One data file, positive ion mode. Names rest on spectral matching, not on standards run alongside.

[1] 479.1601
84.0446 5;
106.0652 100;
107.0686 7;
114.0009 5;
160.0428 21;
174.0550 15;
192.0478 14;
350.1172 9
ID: Ion C21H27N4O7S+, likely [M+H]+ of C21H26N4O7S; structure open. Class: Peptidomimetics. Observed at 151 s.
Annotated peaks: 84.0446 C4H6NO+; 106.0652 C7H8N+; 114.0009 C4H4NOS+; 160.0428 C6H10NO2S+; 174.0550 C10H8NO2+; 192.0478 C10H10NOS+; 350.1172 C16H20N3O4S+
Ranked candidates: CC1(C)SC2C(NC(=O)C(NC(=O)CCC(N)C(=O)O)c3ccccc3)C(=O)N2C1C(=O)O as [M+H]+ (in silico) (20%); Lenampicillin, Cc1oc(=O)oc1COC(=O)C1N2C(=O)C(NC(=O)C(N)c3ccccc3)C2SC1(C)C as [M+NH4]+ (7%); something else (73%)

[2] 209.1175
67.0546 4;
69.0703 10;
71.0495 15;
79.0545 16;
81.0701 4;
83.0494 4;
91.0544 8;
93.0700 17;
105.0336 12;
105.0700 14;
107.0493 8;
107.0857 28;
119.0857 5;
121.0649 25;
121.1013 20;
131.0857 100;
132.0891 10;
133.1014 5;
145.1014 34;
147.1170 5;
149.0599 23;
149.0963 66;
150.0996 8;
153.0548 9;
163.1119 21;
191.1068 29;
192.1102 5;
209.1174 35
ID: Composition C12H17O3+; not identified further. Observed at 142 s.
Annotated peaks: 67.0546 C5H7+; 69.0703 C5H9+; 71.0495 C4H7O+; 79.0545 C6H7+; 81.0701 C6H9+; 83.0494 C5H7O+; 91.0544 C7H7+; 93.0700 C7H9+; 105.0336 C7H5O+; 105.0700 C8H9+; 107.0493 C7H7O+; 107.0857 C8H11+; 119.0857 C9H11+ (loss of C3H6O3); 121.0649 C8H9O+ (loss of C4H8O2); 121.1013 C9H13+ (loss of C3H4O3); 131.0857 C10H11+ (loss of C2H6O3); 133.1014 C10H13+ (loss of C2H4O3); 145.1014 C11H13+ (loss of CH2O2 + H2O); 147.1170 C11H15+ (loss of CH2O3); 149.0599 C9H9O2+ (loss of C3H8O); 149.0963 C10H13O+ (loss of C2H4O2); 153.0548 C8H9O3+ (loss of C4H8); 163.1119 C11H15O+ (loss of CH2O2); 191.1068 C12H15O2+ (loss of H2O); 209.1174 C12H17O3+ (precursor)

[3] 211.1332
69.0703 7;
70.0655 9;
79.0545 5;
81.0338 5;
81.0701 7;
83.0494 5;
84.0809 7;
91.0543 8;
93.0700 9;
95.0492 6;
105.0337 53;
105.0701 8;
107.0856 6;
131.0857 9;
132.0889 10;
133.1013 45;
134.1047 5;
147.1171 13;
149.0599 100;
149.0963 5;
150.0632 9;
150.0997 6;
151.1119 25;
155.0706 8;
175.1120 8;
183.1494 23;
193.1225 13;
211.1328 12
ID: Composition C12H19O3+; not identified further. Observed at 142 s.
Annotated peaks: 69.0703 C5H9+; 79.0545 C6H7+; 81.0338 C5H5O+; 81.0701 C6H9+; 83.0494 C5H7O+; 91.0543 C7H7+; 93.0700 C7H9+; 95.0492 C6H7O+; 105.0337 C7H5O+; 105.0701 C8H9+; 107.0856 C8H11+; 131.0857 C10H11+ (loss of C2H8O3); 133.1013 C10H13+ (loss of C2H6O3); 147.1171 C11H15+ (loss of CH2O2 + H2O); 149.0599 C9H9O2+ (loss of C3H10O); 149.0963 C10H13O+ (loss of C2H6O2); 151.1119 C10H15O+ (loss of C2H4O2); 155.0706 C8H11O3+ (loss of C4H8); 175.1120 C12H15O+ (loss of 2 H2O); 193.1225 C12H17O2+ (loss of H2O); 211.1328 C12H19O3+ (precursor)

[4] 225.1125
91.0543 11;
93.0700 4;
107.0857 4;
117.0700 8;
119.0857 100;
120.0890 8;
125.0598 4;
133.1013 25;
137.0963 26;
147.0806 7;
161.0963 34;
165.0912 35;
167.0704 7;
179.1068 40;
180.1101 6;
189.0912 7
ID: Composition C12H17O4+; not identified further. Observed at 152 s.
Annotated peaks: 91.0543 C7H7+; 93.0700 C7H9+; 107.0857 C8H11+; 117.0700 C9H9+; 119.0857 C9H11+; 125.0598 C7H9O2+; 133.1013 C10H13+ (loss of C2H4O4); 137.0963 C9H13O+ (loss of C3H4O3); 147.0806 C10H11O+ (loss of C2H6O3); 161.0963 C11H13O+ (loss of CH2O2 + H2O); 165.0912 C10H13O2+ (loss of C2H4O2); 167.0704 C9H11O3+ (loss of C3H6O); 179.1068 C11H15O2+ (loss of CH2O2); 189.0912 C12H13O2+ (loss of 2 H2O)

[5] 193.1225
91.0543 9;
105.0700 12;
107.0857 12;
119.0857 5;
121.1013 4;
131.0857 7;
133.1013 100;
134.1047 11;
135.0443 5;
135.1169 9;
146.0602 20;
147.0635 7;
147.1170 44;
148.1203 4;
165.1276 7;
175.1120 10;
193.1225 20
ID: Composition C12H17O2+; not identified further. Observed at 145 s.
Annotated peaks: 91.0543 C7H7+; 105.0700 C8H9+ (loss of C4H8O2); 107.0857 C8H11+ (loss of C4H6O2); 119.0857 C9H11+ (loss of C3H6O2); 121.1013 C9H13+ (loss of C3H4O2); 131.0857 C10H11+ (loss of C2H6O2); 133.1013 C10H13+ (loss of C2H4O2); 135.0443 C8H7O2+ (loss of C4H10); 135.1169 C10H15+ (loss of C2H2O2); 147.1170 C11H15+ (loss of CH2O2); 165.1276 C11H17O+ (loss of CO); 175.1120 C12H15O+ (loss of H2O); 193.1225 C12H17O2+ (precursor)

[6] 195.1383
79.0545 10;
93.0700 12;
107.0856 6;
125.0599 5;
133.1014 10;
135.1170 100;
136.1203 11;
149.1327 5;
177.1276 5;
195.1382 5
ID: Composition C12H19O2+; not identified further. Observed at 146 s.
Annotated peaks: 79.0545 C6H7+; 93.0700 C7H9+; 107.0856 C8H11+ (loss of C4H8O2); 125.0599 C7H9O2+ (loss of C5H10); 133.1014 C10H13+ (loss of C2H6O2); 135.1170 C10H15+ (loss of C2H4O2); 149.1327 C11H17+ (loss of CH2O2); 177.1276 C12H17O+ (loss of H2O); 195.1382 C12H19O2+ (precursor)

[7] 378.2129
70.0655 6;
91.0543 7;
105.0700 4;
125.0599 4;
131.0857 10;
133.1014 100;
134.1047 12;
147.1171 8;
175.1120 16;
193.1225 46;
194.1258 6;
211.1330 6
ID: Ion C17H32NO8+, likely [M+NH4]+ of C17H28O8; structure open. Observed at 141 s.
Annotated peaks: 91.0543 C7H7+; 105.0700 C8H9+; 125.0599 C7H9O2+; 131.0857 C10H11+; 133.1014 C10H13+; 147.1171 C11H15+; 175.1120 C12H15O+; 193.1225 C12H17O2+; 211.1330 C12H19O3+

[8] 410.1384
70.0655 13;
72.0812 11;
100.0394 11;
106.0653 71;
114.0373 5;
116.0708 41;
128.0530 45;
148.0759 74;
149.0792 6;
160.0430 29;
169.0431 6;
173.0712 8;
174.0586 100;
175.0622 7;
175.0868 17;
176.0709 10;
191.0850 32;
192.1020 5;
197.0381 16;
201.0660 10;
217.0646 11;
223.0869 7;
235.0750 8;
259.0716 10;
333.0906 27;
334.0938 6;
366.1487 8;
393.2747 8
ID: Ion C18H24N3O6S+, likely [M+H]+ of C18H23N3O6S; structure open. Class: Carboxylic acids and derivatives. Observed at 150 s.
Annotated peaks: 70.0655 C4H8N+; 72.0812 C4H10N+; 100.0394 C4H6NO2+; 106.0653 C7H8N+; 114.0373 C5H8NS+; 116.0708 C5H10NO2+; 128.0530 C6H10NS+; 148.0759 C9H10NO+; 160.0430 C6H10NO2S+; 169.0431 C7H9N2OS+; 173.0712 C10H9N2O+; 174.0586 C7H12NO2S+; 175.0868 C10H11N2O+; 176.0709 C10H10NO2+; 192.1020 C11H14NO2+; 201.0660 C11H9N2O2+; 223.0869 C14H11N2O+; 259.0716 C13H11N2O4+; 333.0906 C16H17N2O4S+ (loss of C2H7NO2); 366.1487 C17H24N3O4S+ (loss of CO2)
Ranked candidates for C18H23N3O6S [M+H]+: CC(=O)NC(C(=O)NC(C(=O)O)C1NC(C(=O)O)C(C)(C)S1)c1ccccc1 (in silico) (18%); something else (82%)

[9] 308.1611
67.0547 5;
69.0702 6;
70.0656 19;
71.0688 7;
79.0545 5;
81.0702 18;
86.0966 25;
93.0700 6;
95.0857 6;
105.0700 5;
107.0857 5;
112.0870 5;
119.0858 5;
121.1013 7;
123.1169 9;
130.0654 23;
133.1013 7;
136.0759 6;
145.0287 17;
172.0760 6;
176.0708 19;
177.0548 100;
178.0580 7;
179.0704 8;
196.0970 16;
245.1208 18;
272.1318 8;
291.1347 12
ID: Ion C15H22N3O4+, likely [M+H]+ of C15H21N3O4; structure open. Observed at 148 s.
Annotated peaks: 67.0547 C5H7+; 69.0702 C5H9+; 70.0656 C4H8N+; 79.0545 C6H7+; 81.0702 C6H9+; 86.0966 C5H12N+; 93.0700 C7H9+; 95.0857 C7H11+; 105.0700 C8H9+; 107.0857 C8H11+; 112.0870 C5H10N3+; 119.0858 C9H11+; 121.1013 C9H13+; 123.1169 C9H15+; 130.0654 C9H8N+; 133.1013 C10H13+; 136.0759 C8H10NO+; 145.0287 C9H5O2+; 172.0760 C11H10NO+; 176.0708 C10H10NO2+; 177.0548 C10H9O3+; 179.0704 C10H11O3+; 196.0970 C10H14NO3+; 291.1347 C15H19N2O4+ (loss of NH3)
Ranked candidates for C15H21N3O4 [M+H]+: COc1cc(C=CC(=O)NCCCCNC(N)=O)ccc1O (47%); something else (53%)

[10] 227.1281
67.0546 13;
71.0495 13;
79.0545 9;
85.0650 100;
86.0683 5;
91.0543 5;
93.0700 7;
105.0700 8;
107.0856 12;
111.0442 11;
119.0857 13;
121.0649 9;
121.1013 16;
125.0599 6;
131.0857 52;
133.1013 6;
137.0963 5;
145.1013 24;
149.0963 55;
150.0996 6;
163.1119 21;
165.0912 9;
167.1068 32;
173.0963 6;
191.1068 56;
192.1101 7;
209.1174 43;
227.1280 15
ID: [M+H]+ of C12H18O4. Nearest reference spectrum 12-hydroxyjasmonic acid, O=C(O)CC1CCC(=O)C1CC=CCCO; the fit is partial, so an isomer is as likely. (Fatty Acyls). Observed at 144 s.
Annotated peaks: 67.0546 C5H7+; 71.0495 C4H7O+; 79.0545 C6H7+; 85.0650 C5H9O+; 93.0700 C7H9+; 105.0700 C8H9+; 111.0442 C6H7O2+; 119.0857 C9H11+; 125.0599 C7H9O2+; 131.0857 C10H11+ (loss of C2H8O4); 137.0963 C9H13O+ (loss of C3H6O3); 145.1013 C11H13+ (loss of CH6O4); 149.0963 C10H13O+ (loss of C2H6O3); 163.1119 C11H15O+ (loss of CH2O2 + H2O); 165.0912 C10H13O2+ (loss of C2H6O2); 167.1068 C10H15O2+ (loss of C2H4O2); 173.0963 C12H13O+ (loss of 3 H2O); 191.1068 C12H15O2+ (loss of 2 H2O); 209.1174 C12H17O3+ (loss of H2O); 227.1280 C12H19O4+ (precursor)

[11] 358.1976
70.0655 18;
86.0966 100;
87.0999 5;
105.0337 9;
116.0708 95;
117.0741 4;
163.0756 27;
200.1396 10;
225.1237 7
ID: Ion C16H28N3O6+, likely [M+H]+ of C16H27N3O6; structure open. Class: Carboxylic acids and derivatives. Observed at 143 s.
Annotated peaks: 70.0655 C4H8N+; 86.0966 C5H12N+; 105.0337 C7H5O+; 116.0708 C5H10NO2+; 163.0756 C10H11O2+; 200.1396 C9H18N3O2+; 225.1237 C11H17N2O3+

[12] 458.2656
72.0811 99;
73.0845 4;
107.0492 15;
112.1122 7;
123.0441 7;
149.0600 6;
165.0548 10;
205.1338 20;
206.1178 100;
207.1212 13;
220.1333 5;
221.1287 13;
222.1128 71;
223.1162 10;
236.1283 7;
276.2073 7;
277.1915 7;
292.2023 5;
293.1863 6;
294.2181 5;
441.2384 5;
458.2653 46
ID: Ion C25H36N3O5+, likely [M+H]+ of C25H35N3O5; structure open. Class: Phenols. Observed at 141 s.
Annotated peaks: 72.0811 C4H10N+; 107.0492 C7H7O+; 112.1122 C7H14N+; 123.0441 C7H7O2+; 149.0600 C9H9O2+; 165.0548 C9H9O3+; 205.1338 C12H17N2O+; 206.1178 C12H16NO2+; 220.1333 C13H18NO2+; 221.1287 C12H17N2O2+; 222.1128 C12H16NO3+; 236.1283 C13H18NO3+; 276.2073 C16H26N3O+; 277.1915 C16H25N2O2+; 292.2023 C16H26N3O2+; 293.1863 C16H25N2O3+; 294.2181 C16H28N3O2+; 441.2384 C25H33N2O5+ (loss of NH3); 458.2653 C25H36N3O5+ (precursor)
Ranked candidates for C25H35N3O5 [M+H]+: NCCCCN(CCCNC(=O)CCc1ccc(O)cc1)C(=O)CCc1ccc(O)c(O)c1 (in silico) (10%); NCCCCN(CCCNC(=O)CCc1ccc(O)c(O)c1)C(=O)CCc1ccc(O)cc1 (in silico) (6%); something else (84%)

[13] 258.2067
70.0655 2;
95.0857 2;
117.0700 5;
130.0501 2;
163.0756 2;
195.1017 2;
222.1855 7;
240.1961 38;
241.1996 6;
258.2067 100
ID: Ion C14H28NO3+, likely [M+H]+ of C14H27NO3; structure open. Observed at 144 s.
Annotated peaks: 70.0655 C4H8N+; 95.0857 C7H11+; 117.0700 C9H9+; 130.0501 C5H8NO3+; 222.1855 C14H24NO+ (loss of 2 H2O); 240.1961 C14H26NO2+ (loss of H2O); 258.2067 C14H28NO3+ (precursor)
Ranked candidates for C14H27NO3 [M+H]+: CC1NC(CCCCCCCC(=O)O)CCC1O (15%); something else (85%)

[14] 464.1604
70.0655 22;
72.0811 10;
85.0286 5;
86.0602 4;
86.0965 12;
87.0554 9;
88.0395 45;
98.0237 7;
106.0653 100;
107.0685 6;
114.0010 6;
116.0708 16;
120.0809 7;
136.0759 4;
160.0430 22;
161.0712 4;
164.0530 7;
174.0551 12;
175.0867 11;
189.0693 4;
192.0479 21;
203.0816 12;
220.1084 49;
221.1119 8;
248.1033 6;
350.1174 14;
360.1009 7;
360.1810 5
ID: Ion C20H26N5O6S+, likely [M+H]+ of C20H25N5O6S; structure open. Class: Peptidomimetics. Observed at 144 s.
Annotated peaks: 70.0655 C4H8N+; 72.0811 C4H10N+; 85.0286 C4H5O2+; 86.0602 C4H8NO+; 86.0965 C5H12N+; 87.0554 C3H7N2O+; 88.0395 C3H6NO2+; 98.0237 C4H4NO2+; 106.0653 C7H8N+; 114.0010 C4H4NOS+; 116.0708 C5H10NO2+; 120.0809 C8H10N+; 136.0759 C8H10NO+; 160.0430 C6H10NO2S+; 161.0712 C9H9N2O+; 164.0530 C9H10NS+; 174.0551 C10H8NO2+; 175.0867 C10H11N2O+; 192.0479 C10H10NOS+; 203.0816 C11H11N2O2+; 220.1084 C11H14N3O2+; 248.1033 C12H14N3O3+; 350.1174 C16H20N3O4S+; 360.1009 C17H18N3O4S+
Ranked candidates for C20H25N5O6S [M+H]+: CC1(C)SC2C(NC(=O)C(NC(=O)C(N)CC(N)=O)c3ccccc3)C(=O)N2C1C(=O)O (in silico) (21%); something else (79%)

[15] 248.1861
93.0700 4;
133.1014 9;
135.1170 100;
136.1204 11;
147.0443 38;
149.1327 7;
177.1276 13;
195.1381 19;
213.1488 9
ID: Ion C12H26NO4+, likely [M+NH4]+ of C12H22O4; structure open. Observed at 149 s.
Annotated peaks: 93.0700 C7H9+; 133.1014 C10H13+; 135.1170 C10H15+; 149.1327 C11H17+ (loss of CH9NO4); 177.1276 C12H17O+ (loss of H9NO3); 195.1381 C12H19O2+ (loss of 2 H2O + NH3); 213.1488 C12H21O3+ (loss of H2O + NH3)

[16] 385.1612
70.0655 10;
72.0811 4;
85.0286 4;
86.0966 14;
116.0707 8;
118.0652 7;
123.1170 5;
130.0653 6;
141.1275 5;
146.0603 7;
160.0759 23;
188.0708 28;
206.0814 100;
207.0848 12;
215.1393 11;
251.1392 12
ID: Ion C17H25N2O8+, likely [M+NH4]+ of C17H21NO8; structure open. Class: Indoles and derivatives. Observed at 145 s.
Annotated peaks: 70.0655 C4H8N+; 72.0811 C4H10N+; 85.0286 C4H5O2+; 86.0966 C5H12N+; 116.0707 C5H10NO2+; 118.0652 C8H8N+; 123.1170 C9H15+; 130.0653 C9H8N+; 141.1275 C9H17O+; 146.0603 C9H8NO+; 160.0759 C10H10NO+; 188.0708 C11H10NO2+; 206.0814 C11H12NO3+; 215.1393 C10H19N2O3+; 251.1392 C13H19N2O3+
Ranked candidates for C17H21NO8 [M+NH4]+: O=C(O)C(Cc1c[nH]c2ccccc12)OC1OC(CO)C(O)C(O)C1O (in silico) (12%); something else (88%)

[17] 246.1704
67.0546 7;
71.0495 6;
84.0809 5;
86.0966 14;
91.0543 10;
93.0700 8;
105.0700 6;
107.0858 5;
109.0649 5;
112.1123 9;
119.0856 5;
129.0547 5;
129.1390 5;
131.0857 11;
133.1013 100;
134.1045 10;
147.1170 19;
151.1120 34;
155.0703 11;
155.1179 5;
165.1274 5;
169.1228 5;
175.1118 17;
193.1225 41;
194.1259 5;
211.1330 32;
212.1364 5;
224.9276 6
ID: Composition C12H24NO4+; not identified further. Observed at 141 s.
Annotated peaks: 67.0546 C5H7+; 71.0495 C4H7O+; 91.0543 C7H7+; 93.0700 C7H9+; 105.0700 C8H9+; 107.0858 C8H11+; 109.0649 C7H9O+; 119.0856 C9H11+; 129.0547 C6H9O3+; 131.0857 C10H11+; 133.1013 C10H13+; 147.1170 C11H15+ (loss of CH9NO4); 151.1120 C10H15O+ (loss of C2H9NO3); 165.1274 C11H17O+ (loss of CH7NO3); 169.1228 C10H17O2+ (loss of C2H7NO2); 175.1118 C12H15O+ (loss of H9NO3); 193.1225 C12H17O2+ (loss of 2 H2O + NH3); 211.1330 C12H19O3+ (loss of H2O + NH3)

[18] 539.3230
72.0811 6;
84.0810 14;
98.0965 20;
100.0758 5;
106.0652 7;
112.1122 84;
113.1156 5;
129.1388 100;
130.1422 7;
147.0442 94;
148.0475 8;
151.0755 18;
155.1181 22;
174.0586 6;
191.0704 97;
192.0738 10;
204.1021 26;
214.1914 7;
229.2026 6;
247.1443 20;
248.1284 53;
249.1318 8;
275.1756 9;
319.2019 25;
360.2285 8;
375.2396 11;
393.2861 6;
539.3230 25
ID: Ion C30H43N4O5+, likely [M+H]+ of C30H42N4O5; structure open. Observed at 144 s.
Annotated peaks: 72.0811 C4H10N+; 84.0810 C5H10N+; 98.0965 C6H12N+; 100.0758 C5H10NO+; 106.0652 C7H8N+; 112.1122 C7H14N+; 129.1388 C7H17N2+; 147.0442 C9H7O2+; 151.0755 C9H11O2+; 155.1181 C8H15N2O+; 191.0704 C11H11O3+; 204.1021 C12H14NO2+; 214.1914 C11H24N3O+; 229.2026 C11H25N4O+; 247.1443 C14H19N2O2+; 248.1284 C14H18NO3+; 275.1756 C16H23N2O2+; 319.2019 C18H27N2O3+; 360.2285 C20H30N3O3+; 375.2396 C20H31N4O3+; 393.2861 C21H37N4O3+; 539.3230 C30H43N4O5+ (precursor)
Ranked candidates for C30H42N4O5 [M+H]+: COc1ccc(C=CC(=O)N2CCCCNCCCNC(c3ccc(O)cc3)CC(=O)NCCC2)cc1OC (in silico) (13%); something else (87%)

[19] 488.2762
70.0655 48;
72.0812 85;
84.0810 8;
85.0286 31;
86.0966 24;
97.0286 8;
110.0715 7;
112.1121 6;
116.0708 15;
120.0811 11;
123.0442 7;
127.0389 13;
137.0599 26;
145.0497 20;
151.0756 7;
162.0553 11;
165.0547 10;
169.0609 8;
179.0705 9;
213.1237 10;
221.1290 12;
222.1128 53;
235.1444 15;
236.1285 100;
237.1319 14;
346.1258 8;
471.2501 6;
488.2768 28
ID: Composition C26H38N3O6+; not identified further. Class: Phenols. Observed at 145 s.
Annotated peaks: 70.0655 C4H8N+; 72.0812 C4H10N+; 84.0810 C5H10N+; 85.0286 C4H5O2+; 86.0966 C5H12N+; 97.0286 C5H5O2+; 110.0715 C5H8N3+; 112.1121 C7H14N+; 116.0708 C5H10NO2+; 120.0811 C8H10N+; 123.0442 C7H7O2+; 127.0389 C6H7O3+; 137.0599 C8H9O2+; 145.0497 C6H9O4+; 151.0756 C9H11O2+; 162.0553 C9H8NO2+; 165.0547 C9H9O3+; 169.0609 C7H9N2O3+; 179.0705 C10H11O3+; 213.1237 C10H17N2O3+; 221.1290 C12H17N2O2+; 222.1128 C12H16NO3+; 235.1444 C13H19N2O2+; 236.1285 C13H18NO3+; 471.2501 C26H35N2O6+ (loss of NH3); 488.2768 C26H38N3O6+ (precursor)

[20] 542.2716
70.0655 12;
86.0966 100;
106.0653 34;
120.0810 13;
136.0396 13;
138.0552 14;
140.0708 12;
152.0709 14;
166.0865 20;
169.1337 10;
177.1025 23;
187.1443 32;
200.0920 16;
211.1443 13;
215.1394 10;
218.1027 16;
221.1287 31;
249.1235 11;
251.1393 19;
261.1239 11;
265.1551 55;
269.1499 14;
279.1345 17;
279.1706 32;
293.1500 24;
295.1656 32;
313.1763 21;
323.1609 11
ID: Ion C25H40N3O10+, likely [M+H]+ of C25H39N3O10; structure open. Class: Carboxylic acids and derivatives. Observed at 148 s.
Annotated peaks: 70.0655 C4H8N+; 86.0966 C5H12N+; 106.0653 C7H8N+; 120.0810 C8H10N+; 136.0396 C7H6NO2+; 138.0552 C7H8NO2+; 140.0708 C7H10NO2+; 152.0709 C8H10NO2+; 166.0865 C9H12NO2+; 169.1337 C9H17N2O+; 177.1025 C10H13N2O+; 187.1443 C9H19N2O2+; 200.0920 C9H14NO4+; 211.1443 C11H19N2O2+; 215.1394 C10H19N2O3+; 218.1027 C9H16NO5+; 221.1287 C12H17N2O2+; 249.1235 C13H17N2O3+; 251.1393 C13H19N2O3+; 261.1239 C14H17N2O3+; 265.1551 C14H21N2O3+; 269.1499 C13H21N2O4+; 279.1345 C14H19N2O4+; 279.1706 C15H23N2O3+; 293.1500 C15H21N2O4+; 295.1656 C15H23N2O4+; 313.1763 C15H25N2O5+; 323.1609 C16H23N2O5+
Ranked candidates for C25H39N3O10 [M+H]+: CC(C)CC(NC(=O)C(NCC(=O)C(O)C(O)C(O)CO)C(C)O)C(=O)NC(Cc1ccccc1)C(=O)O (in silico) (18%); CCC(C)C(NC(=O)C(NCC(=O)C(O)C(O)C(O)CO)C(C)O)C(=O)NC(Cc1ccccc1)C(=O)O (in silico) (3%); something else (79%)

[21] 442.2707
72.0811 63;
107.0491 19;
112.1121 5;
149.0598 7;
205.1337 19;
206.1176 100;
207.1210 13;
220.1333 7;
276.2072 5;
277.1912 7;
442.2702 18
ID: Composition C25H36N3O4+; not identified further. Class: Phenols. Observed at 147 s.
Annotated peaks: 72.0811 C4H10N+; 107.0491 C7H7O+; 112.1121 C7H14N+; 149.0598 C9H9O2+; 205.1337 C12H17N2O+; 206.1176 C12H16NO2+; 220.1333 C13H18NO2+; 276.2072 C16H26N3O+; 277.1912 C16H25N2O2+; 442.2702 C25H36N3O4+ (precursor)

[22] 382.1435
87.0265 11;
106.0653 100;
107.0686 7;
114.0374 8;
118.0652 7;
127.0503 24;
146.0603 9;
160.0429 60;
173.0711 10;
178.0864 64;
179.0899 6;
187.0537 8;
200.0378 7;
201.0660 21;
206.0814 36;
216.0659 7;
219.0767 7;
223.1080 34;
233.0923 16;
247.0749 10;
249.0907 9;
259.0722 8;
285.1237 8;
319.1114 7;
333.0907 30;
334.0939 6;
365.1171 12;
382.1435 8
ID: Ion C17H24N3O5S+, likely [M+H]+ of C17H23N3O5S; structure open. Class: Carboxylic acids and derivatives. Observed at 150 s.
Annotated peaks: 87.0265 C4H7S+; 106.0653 C7H8N+; 114.0374 C5H8NS+; 118.0652 C8H8N+; 127.0503 C5H7N2O2+; 146.0603 C9H8NO+; 160.0429 C6H10NO2S+; 173.0711 C10H9N2O+; 178.0864 C10H12NO2+; 200.0378 C8H10NO3S+; 201.0660 C11H9N2O2+; 206.0814 C11H12NO3+; 219.0767 C11H11N2O3+; 223.1080 C11H15N2O3+; 233.0923 C12H13N2O3+; 247.0749 C9H15N2O4S+; 249.0907 C9H17N2O4S+; 259.0722 C13H11N2O4+; 285.1237 C16H17N2O3+ (loss of CH7NO2S); 319.1114 C16H19N2O3S+ (loss of CH5NO2); 333.0907 C16H17N2O4S+ (loss of CH7NO); 365.1171 C17H21N2O5S+ (loss of NH3); 382.1435 C17H24N3O5S+ (precursor)
Ranked candidates for C17H23N3O5S [M+H]+: COC(=O)C(NC(=O)C(N)c1ccccc1)C1NC(C(=O)O)C(C)(C)S1 (in silico) (14%); something else (86%)

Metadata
Sample origin: Mus musculus
Mass spectrometer: Q Exactive
Sample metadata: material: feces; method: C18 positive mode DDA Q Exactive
Project: Maternal Infant Mouse Antibiotics
Tags: antibiotics, milk
Repository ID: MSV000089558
